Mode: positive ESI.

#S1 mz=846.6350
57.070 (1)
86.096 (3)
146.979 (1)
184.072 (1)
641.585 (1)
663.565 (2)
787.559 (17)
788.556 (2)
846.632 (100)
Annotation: Ion C48H90NNaO7P+, likely [M+Na]+ of C48H90NO7P; structure open. Likely class: Glycerophospholipids. RT = 35.6 min.
Peaks:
  m/z 846.632 precursor
  m/z 788.556 C44H80NNaO7P+
  m/z 787.559 C45H81NaO7P+
  m/z 86.096 C5H12N+

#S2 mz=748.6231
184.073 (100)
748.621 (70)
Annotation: [M+H]+ of PC O-34:0, C42H86NO7P. RT = 35.1 min.
Peaks:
  m/z 748.621 precursor
  m/z 184.073 C5H15NO4P+

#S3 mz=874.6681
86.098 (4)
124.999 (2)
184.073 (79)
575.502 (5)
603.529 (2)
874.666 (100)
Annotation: ether phosphatidylcholine; PC O-44:7; C52H92NO7P; [M+H]+. RT = 35.2 min.
Peaks:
  m/z 874.666 precursor
  m/z 575.502 C37H67O4+
  m/z 184.073 C5H15NO4P+

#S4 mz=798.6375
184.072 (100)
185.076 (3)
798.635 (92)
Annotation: [M+H]+ of PC O-38:3, C46H88NO7P (rule-based lipid annotation). RT = 34.7 min.
Peaks:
  m/z 798.635 precursor
  m/z 184.072 C5H15NO4P+

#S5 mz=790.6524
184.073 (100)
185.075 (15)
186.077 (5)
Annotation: Unknown. RT = 35.5 min

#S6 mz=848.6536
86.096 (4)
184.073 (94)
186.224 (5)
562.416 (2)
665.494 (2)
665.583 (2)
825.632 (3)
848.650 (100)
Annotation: Lipid: PC O-42:6 (C50H90NO7P, [M+H]+). Only the total of carbons and double bonds is known. RT = 35.5 min.
Peaks:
  m/z 848.650 precursor
  m/z 184.073 C5H15NO4P+

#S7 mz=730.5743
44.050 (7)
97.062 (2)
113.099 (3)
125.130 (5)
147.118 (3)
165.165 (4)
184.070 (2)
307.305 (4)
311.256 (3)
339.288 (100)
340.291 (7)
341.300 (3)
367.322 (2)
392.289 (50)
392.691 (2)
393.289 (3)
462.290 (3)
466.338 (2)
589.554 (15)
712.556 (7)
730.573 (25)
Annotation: The ion is C41H81NO7P+. Likely class: Glycerophospholipids. RT = 34.7 min.
Peaks:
  m/z 730.573 precursor
  m/z 589.554 C39H73O3+
  m/z 392.289 C24H40O4+•
  m/z 339.288 C21H39O3+
  m/z 44.050 C2H6N+

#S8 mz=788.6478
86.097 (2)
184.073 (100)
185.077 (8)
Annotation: Ion C45H91NO7P+, likely [M+H]+ of C45H90NO7P; structure open. Likely class: Glycerophospholipids. RT = 34.9 min.
Peaks:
  m/z 184.073 C5H15NO4P+

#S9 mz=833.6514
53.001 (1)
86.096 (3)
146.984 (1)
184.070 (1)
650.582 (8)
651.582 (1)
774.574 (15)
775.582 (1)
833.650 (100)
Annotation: Ion C47H91N2NaO6P+, likely [M+Na]+ of C47H91N2O6P; structure open. Likely class: Sphingolipids. RT = 34.6 min.
Peaks:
  m/z 833.650 precursor
  m/z 774.574 C44H82NNaO6P+
  m/z 146.984 C4H4O4P+
  m/z 86.096 C5H12N+

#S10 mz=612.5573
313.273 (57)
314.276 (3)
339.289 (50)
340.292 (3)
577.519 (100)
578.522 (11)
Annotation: Lipid: DG 16:0_18:1 (C37H70O5, [M+NH4]+). RT = 35.0 min.
Peaks:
  m/z 577.519 C37H69O4+
  m/z 339.289 C21H39O3+
  m/z 313.273 C19H37O3+

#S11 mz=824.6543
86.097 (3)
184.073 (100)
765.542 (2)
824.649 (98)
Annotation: Level 3: PC O-40:4 | C48H90NO7P | [M+H]+. Sum composition; the individual chains are not resolved. RT = 35.1 min.
Peaks:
  m/z 824.649 precursor
  m/z 184.073 C5H15NO4P+

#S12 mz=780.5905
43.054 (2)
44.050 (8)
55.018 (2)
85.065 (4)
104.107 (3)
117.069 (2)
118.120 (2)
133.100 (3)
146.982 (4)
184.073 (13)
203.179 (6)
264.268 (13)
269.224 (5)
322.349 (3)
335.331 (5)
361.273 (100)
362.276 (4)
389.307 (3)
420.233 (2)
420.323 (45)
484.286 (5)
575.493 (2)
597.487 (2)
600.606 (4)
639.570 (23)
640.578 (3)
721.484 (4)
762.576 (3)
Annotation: The ion is C45H83NO7P+. Likely class: Glycerophospholipids. RT = 34.9 min.
Peaks:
  m/z 639.570 C43H75O3+
  m/z 361.273 C23H37O3+
  m/z 335.331 C23H43O+
  m/z 264.268 C18H34N+
  m/z 203.179 C15H23+
  m/z 184.073 C5H15NO4P+
  m/z 44.050 C2H6N+

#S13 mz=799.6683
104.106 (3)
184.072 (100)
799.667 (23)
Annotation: Fragments are those of a sphingomyelin. Mass fits SM 41:2;O2, C46H91N2O6P, as [M+H]+. RT = 35.6 min.
Peaks:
  m/z 799.667 precursor
  m/z 184.072 C5H15NO4P+

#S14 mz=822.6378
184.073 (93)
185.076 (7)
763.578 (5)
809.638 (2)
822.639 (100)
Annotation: [M+H]+ of PC O-40:5, C48H88NO7P (rule-based lipid annotation). RT = 35.3 min.
Peaks:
  m/z 822.639 precursor
  m/z 184.073 C5H15NO4P+

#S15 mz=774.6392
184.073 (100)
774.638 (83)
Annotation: Ion C44H89NO7P+, likely [M+H]+ of C44H88NO7P; structure open. Likely class: Glycerophospholipids. RT = 35.2 min.
Peaks:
  m/z 774.638 precursor
  m/z 184.073 C5H15NO4P+

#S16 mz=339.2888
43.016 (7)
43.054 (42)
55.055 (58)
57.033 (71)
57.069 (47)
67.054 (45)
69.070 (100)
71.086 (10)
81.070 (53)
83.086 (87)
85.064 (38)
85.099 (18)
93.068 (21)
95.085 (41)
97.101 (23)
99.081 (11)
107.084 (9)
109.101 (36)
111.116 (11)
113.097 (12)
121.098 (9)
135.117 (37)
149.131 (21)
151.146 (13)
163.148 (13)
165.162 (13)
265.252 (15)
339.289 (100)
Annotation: The ion is C21H39O3+. May be an in-source fragment. RT = 35.3 min.
Peaks:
  m/z 339.289 precursor
  m/z 265.252 C18H33O+
  m/z 163.148 C12H19+
  m/z 135.117 C10H15+
  m/z 111.116 C8H15+
  m/z 109.101 C8H13+
  m/z 99.081 C6H11O+
  m/z 97.101 C7H13+
  m/z 95.085 C7H11+
  m/z 85.064 C5H9O+
  m/z 83.086 C6H11+
  m/z 81.070 C6H9+
  m/z 71.086 C5H11+
  m/z 69.070 C5H9+
  m/z 67.054 C5H7+
  m/z 57.069 C4H9+
  m/z 57.033 C3H5O+
  m/z 55.055 C4H7+
  m/z 43.054 C3H7+

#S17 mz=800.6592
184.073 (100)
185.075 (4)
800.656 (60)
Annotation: Ion C46H91NO7P+, likely [M+H]+ of C46H90NO7P; structure open. Likely class: Glycerophospholipids. RT = 35.5 min.
Peaks:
  m/z 800.656 precursor
  m/z 184.073 C5H15NO4P+

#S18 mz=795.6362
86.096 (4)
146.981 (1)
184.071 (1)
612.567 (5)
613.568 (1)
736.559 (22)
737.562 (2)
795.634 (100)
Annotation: Ion C44H89N2NaO6P+, likely [M+Na]+ of C44H89N2O6P; structure open. Likely class: Sphingolipids. RT = 34.8 min.
Peaks:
  m/z 795.634 precursor
  m/z 736.559 C41H80NNaO6P+
  m/z 146.981 C2H5NaO4P+
  m/z 86.096 C5H12N+

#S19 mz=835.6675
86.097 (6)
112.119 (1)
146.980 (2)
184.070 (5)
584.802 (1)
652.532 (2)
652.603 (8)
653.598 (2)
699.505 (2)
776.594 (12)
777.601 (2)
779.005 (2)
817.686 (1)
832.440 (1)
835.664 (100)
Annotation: [M+Na]+ of SM 42:2;O2, C47H93N2O6P. RT = 35.3 min.
Peaks:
  m/z 835.664 precursor
  m/z 776.594 C44H84NNaO6P+
  m/z 86.097 C5H12N+

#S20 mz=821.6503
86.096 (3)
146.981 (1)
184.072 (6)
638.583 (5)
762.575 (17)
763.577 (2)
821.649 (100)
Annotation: Ion C46H91N2NaO6P+, likely [M+Na]+ of C46H91N2O6P; structure open. Likely class: Sphingolipids. RT = 34.9 min.
Peaks:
  m/z 821.649 precursor
  m/z 762.575 C43H82NNaO6P+
  m/z 86.096 C5H12N+

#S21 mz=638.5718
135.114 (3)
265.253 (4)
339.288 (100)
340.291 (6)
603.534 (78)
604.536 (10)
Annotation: diacylglycerol; DG 18:1_18:1; C39H72O5; [M+NH4]+. Chain lengths come from the fragments; sn-positions and double-bond positions are open. RT = 35.3 min.
Peaks:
  m/z 603.534 C39H71O4+
  m/z 339.288 C21H39O3+
  m/z 265.253 C18H33O+

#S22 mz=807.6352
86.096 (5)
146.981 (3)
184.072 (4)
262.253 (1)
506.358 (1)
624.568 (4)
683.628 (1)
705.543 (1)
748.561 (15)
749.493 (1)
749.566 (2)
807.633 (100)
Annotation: [M+Na]+ of SM 40:2;O2, C45H89N2O6P. RT = 34.5 min.
Peaks:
  m/z 807.633 precursor
  m/z 748.561 C42H80NNaO6P+
  m/z 262.253 C18H32N+
  m/z 86.096 C5H12N+

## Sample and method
Organism or sample type: Homo sapiens
Acquired on: 6545 Q-TOF LC/MS
Data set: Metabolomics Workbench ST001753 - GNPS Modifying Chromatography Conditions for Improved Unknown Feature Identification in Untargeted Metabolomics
Tags: GNPS
MassIVE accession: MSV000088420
